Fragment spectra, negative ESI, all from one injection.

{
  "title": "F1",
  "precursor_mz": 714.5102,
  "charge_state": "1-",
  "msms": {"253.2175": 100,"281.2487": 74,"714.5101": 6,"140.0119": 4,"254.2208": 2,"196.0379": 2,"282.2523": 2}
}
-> Fragments are those of a phosphatidylethanolamine. Mass fits PE 16:1_18:1, C39H74NO8P, as [M-H]-.
Peak assignments: m/z 714.5101 C39H73NO8P- precursor | m/z 281.2487 C18H33O2- | m/z 253.2175 C16H29O2-

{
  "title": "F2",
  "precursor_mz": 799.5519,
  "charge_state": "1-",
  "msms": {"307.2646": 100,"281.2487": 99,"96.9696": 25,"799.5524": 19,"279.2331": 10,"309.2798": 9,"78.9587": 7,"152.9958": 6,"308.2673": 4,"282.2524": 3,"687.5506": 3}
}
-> [M-H]- of PG 18:1_20:2, C44H81O10P (rule-based lipid annotation).
Peak assignments: m/z 799.5524 C44H80O10P- precursor | m/z 309.2798 C20H37O2- | m/z 307.2646 C20H35O2- | m/z 281.2487 C18H33O2- | m/z 279.2331 C18H31O2- | m/z 152.9958 C3H6O5P- | m/z 96.9696 H2O4P- | m/z 78.9587 O3P-

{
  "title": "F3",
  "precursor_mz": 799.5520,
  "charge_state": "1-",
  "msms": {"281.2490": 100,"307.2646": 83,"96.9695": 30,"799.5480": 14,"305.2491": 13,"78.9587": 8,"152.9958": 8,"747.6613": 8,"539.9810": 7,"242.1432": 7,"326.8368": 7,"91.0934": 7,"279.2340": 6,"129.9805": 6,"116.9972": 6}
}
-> Lipid: PG 18:1_20:2 (C44H81O10P, [M-H]-).
Peak assignments: m/z 799.5480 C44H80O10P- precursor | m/z 307.2646 C20H35O2- | m/z 305.2491 C20H33O2- | m/z 281.2490 C18H33O2- | m/z 279.2340 C18H31O2- | m/z 152.9958 C3H6O5P- | m/z 96.9695 H2O4P- | m/z 78.9587 O3P-

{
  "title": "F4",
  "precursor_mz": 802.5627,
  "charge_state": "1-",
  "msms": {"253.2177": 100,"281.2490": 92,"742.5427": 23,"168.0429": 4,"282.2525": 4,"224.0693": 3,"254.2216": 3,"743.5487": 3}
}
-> Fragments are those of a phosphatidylcholine. Mass fits PC 16:1_18:1, C42H80NO8P, as [M+HCOO]-. Double-bond positions are not determined.
Peak assignments: m/z 281.2490 C18H33O2- | m/z 253.2177 C16H29O2-

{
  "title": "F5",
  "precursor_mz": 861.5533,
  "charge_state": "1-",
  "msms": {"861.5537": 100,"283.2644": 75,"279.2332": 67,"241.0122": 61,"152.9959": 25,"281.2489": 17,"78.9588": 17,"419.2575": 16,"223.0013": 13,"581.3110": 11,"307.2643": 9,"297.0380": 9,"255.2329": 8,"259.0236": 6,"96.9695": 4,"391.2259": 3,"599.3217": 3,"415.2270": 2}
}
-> [M-H]- of PI 18:0_18:2, C45H83O13P (rule-based lipid annotation). Double-bond positions are not determined.
Peak assignments: m/z 861.5537 C45H82O13P- precursor | m/z 581.3110 C27H50O11P- | m/z 419.2575 C21H40O6P- | m/z 391.2259 C19H36O6P- | m/z 307.2643 C20H35O2- | m/z 297.0380 C9H14O9P- | m/z 283.2644 C18H35O2- | m/z 281.2489 C18H33O2- | m/z 279.2332 C18H31O2- | m/z 259.0236 C6H12O9P- | m/z 255.2329 C16H31O2- | m/z 241.0122 C6H10O8P- | m/z 223.0013 C6H8O7P- | m/z 152.9959 C3H6O5P- | m/z 96.9695 H2O4P- | m/z 78.9588 O3P-

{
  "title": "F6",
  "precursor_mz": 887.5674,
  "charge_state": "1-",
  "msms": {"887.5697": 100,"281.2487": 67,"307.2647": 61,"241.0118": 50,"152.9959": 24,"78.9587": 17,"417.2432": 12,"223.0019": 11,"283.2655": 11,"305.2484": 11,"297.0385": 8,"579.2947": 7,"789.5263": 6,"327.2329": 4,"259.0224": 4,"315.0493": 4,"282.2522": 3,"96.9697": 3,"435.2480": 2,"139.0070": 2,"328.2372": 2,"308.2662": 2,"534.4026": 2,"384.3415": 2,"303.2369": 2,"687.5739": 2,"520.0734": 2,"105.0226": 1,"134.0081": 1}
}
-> [M-H]- of PI 18:1_20:2, C47H85O13P (rule-based lipid annotation). Double-bond positions are not determined.
Peak assignments: m/z 887.5697 C47H84O13P- precursor | m/z 789.5263 C42H78O11P- (loss of C5H6O2) | m/z 579.2947 C27H48O11P- | m/z 417.2432 C28H33O3- | m/z 327.2329 C22H31O2- | m/z 315.0493 C9H16O10P- | m/z 307.2647 C20H35O2- | m/z 305.2484 C20H33O2- | m/z 297.0385 C9H14O9P- | m/z 283.2655 C18H35O2- | m/z 281.2487 C18H33O2- | m/z 259.0224 C6H12O9P- | m/z 241.0118 C6H10O8P- | m/z 223.0019 C6H8O7P- | m/z 152.9959 C3H6O5P- | m/z 78.9587 O3P-

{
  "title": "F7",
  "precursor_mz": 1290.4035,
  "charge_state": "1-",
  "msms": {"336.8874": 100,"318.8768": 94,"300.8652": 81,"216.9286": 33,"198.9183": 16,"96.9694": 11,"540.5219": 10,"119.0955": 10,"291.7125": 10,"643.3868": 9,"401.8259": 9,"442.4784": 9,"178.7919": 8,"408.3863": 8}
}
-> Not annotated.

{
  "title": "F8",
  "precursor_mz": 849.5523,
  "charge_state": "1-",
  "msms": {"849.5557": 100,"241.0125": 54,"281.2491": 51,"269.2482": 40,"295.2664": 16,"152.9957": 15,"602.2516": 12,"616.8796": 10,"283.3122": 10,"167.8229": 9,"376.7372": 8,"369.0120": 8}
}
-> Fragments are those of a phosphatidylinositol. Mass fits PI 17:0_18:1, C44H83O13P, as [M-H]-.
Peak assignments: m/z 849.5557 C44H82O13P- precursor | m/z 281.2491 C18H33O2- | m/z 269.2482 C17H33O2- | m/z 241.0125 C6H10O8P- | m/z 152.9957 C3H6O5P-

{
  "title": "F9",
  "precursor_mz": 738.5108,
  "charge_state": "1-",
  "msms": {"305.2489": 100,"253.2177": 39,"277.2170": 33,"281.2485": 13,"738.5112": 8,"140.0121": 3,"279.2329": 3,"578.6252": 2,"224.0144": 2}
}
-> Lipid: PE 36:4 (C41H74NO8P, [M-H]-). Only the total of carbons and double bonds is known.
Peak assignments: m/z 738.5112 C41H73NO8P- precursor | m/z 305.2489 C20H33O2- | m/z 281.2485 C18H33O2- | m/z 277.2170 C18H29O2- | m/z 253.2177 C16H29O2-

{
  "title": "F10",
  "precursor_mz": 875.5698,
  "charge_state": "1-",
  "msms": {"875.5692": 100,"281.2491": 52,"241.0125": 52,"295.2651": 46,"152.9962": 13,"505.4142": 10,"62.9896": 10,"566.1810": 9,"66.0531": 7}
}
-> Head-group and chain ions give phosphatidylinositol: PI 18:1_19:1, C46H85O13P, [M-H]-. Chain lengths come from the fragments; sn-positions and double-bond positions are open.
Peak assignments: m/z 875.5692 C46H84O13P- precursor | m/z 295.2651 C19H35O2- | m/z 281.2491 C18H33O2- | m/z 241.0125 C6H10O8P- | m/z 152.9962 C3H6O5P-

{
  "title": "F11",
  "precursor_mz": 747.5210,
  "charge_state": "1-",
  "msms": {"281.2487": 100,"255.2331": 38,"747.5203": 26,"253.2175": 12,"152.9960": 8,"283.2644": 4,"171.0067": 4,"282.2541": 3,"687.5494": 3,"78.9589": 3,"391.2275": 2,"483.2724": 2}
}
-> Fragments are those of a phosphatidylglycerol (or its isomer BMP). Mass fits PG 16:0_18:1, C40H77O10P, as [M-H]-. Double-bond positions are not determined.
Peak assignments: m/z 747.5203 C40H76O10P- precursor | m/z 283.2644 C18H35O2- | m/z 281.2487 C18H33O2- | m/z 255.2331 C16H31O2- | m/z 253.2175 C16H29O2- | m/z 152.9960 C3H6O5P-

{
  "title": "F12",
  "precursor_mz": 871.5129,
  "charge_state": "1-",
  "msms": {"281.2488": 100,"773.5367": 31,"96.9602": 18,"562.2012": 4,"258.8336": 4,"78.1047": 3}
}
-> Lipid PI 34:1 (C43H81O13P, [M+Cl]-); chains and positions are not fixed. This ion alone may not settle the call.
Peak assignments: m/z 773.5367 C43H78ClO9- (loss of H3PO4) | m/z 281.2488 C18H33O2-

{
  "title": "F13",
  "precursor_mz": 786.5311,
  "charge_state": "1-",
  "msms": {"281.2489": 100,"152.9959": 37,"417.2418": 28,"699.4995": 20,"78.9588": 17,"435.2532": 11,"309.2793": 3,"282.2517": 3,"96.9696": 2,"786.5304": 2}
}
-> PS 18:1_18:1, C42H78NO10P, [M-H]-; phosphatidylserine by its class-specific fragments.
Peak assignments: m/z 786.5304 C42H77NO10P- precursor | m/z 699.4995 C39H72O8P- (loss of C3H5NO2) | m/z 435.2532 C21H40O7P- | m/z 417.2418 C21H38O6P- | m/z 281.2489 C18H33O2- | m/z 152.9959 C3H6O5P- | m/z 78.9588 O3P-

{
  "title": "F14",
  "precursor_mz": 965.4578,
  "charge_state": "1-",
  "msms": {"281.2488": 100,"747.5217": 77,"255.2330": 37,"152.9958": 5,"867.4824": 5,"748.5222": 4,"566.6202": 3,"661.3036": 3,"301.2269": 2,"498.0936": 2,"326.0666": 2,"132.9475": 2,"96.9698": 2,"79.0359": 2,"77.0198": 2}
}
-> No annotation.

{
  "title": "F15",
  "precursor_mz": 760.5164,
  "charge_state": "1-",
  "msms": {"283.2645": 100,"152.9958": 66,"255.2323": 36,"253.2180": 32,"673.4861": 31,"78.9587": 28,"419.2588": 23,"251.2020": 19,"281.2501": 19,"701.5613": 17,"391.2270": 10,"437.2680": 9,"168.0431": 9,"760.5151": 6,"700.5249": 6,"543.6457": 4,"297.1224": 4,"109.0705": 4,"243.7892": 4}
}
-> PS 34:1, C40H76NO10P, [M-H]-; phosphatidylserine by its class-specific fragments. Only the total of carbons and double bonds is known.
Peak assignments: m/z 760.5151 C40H75NO10P- precursor | m/z 437.2680 C21H42O7P- | m/z 283.2645 C18H35O2- | m/z 255.2323 C16H31O2- | m/z 253.2180 C16H29O2- | m/z 251.2020 C16H27O2- | m/z 168.0431 C4H11NO4P- | m/z 152.9958 C3H6O5P- | m/z 78.9587 O3P-

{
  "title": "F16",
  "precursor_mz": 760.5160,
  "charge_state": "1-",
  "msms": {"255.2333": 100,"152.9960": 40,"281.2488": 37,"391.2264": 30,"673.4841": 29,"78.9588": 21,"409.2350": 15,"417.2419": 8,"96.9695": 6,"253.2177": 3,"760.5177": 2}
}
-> Fragments are those of a phosphatidylserine. Mass fits PS 16:0_18:1, C40H76NO10P, as [M-H]-. Chain lengths come from the fragments; sn-positions and double-bond positions are open.
Peak assignments: m/z 760.5177 C40H75NO10P- precursor | m/z 417.2419 C21H38O6P- | m/z 409.2350 C19H38O7P- | m/z 391.2264 C19H36O6P- | m/z 281.2488 C18H33O2- | m/z 255.2333 C16H31O2- | m/z 152.9960 C3H6O5P- | m/z 96.9695 H2O4P- | m/z 78.9588 O3P-

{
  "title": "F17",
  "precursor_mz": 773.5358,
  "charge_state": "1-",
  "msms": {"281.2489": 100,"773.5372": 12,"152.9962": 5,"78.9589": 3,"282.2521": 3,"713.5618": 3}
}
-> phosphatidylglycerol (or its isomer BMP); PG 18:1_18:1; C42H79O10P; [M-H]-.
Peak assignments: m/z 773.5372 C42H78O10P- precursor | m/z 281.2489 C18H33O2- | m/z 152.9962 C3H6O5P-

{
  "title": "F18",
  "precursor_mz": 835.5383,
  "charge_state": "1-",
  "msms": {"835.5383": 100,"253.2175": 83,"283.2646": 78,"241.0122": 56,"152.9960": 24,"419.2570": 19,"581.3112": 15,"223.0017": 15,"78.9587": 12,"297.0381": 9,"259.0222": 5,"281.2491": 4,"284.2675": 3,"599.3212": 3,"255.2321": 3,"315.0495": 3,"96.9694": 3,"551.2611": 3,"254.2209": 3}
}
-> Head-group and chain ions give phosphatidylinositol: PI 16:1_18:0, C43H81O13P, [M-H]-. Chain lengths come from the fragments; sn-positions and double-bond positions are open.
Peak assignments: m/z 835.5383 C43H80O13P- precursor | m/z 581.3112 C27H50O11P- | m/z 419.2570 C21H40O6P- | m/z 297.0381 C9H14O9P- | m/z 283.2646 C18H35O2- | m/z 281.2491 C18H33O2- | m/z 259.0222 C6H12O9P- | m/z 253.2175 C16H29O2- | m/z 241.0122 C6H10O8P- | m/z 223.0017 C6H8O7P- | m/z 152.9960 C3H6O5P- | m/z 78.9587 O3P-

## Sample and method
Species: Homo sapiens
Acquired on: Thermo Q Exactive Orbitrap
Preparation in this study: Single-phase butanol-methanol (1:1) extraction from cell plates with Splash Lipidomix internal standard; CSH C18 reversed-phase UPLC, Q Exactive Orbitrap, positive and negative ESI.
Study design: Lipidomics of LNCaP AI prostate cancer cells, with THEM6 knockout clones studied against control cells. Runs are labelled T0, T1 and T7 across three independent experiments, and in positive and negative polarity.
Sample metadata: method: negative polarity, reversed-phase C18; material: LNCaP AI cells; strain: LNCaP AI; extract: butanol-methanol (1:1)
Title: THEM6-mediated lipid remodelling sustains stress resistance in cancer
Repository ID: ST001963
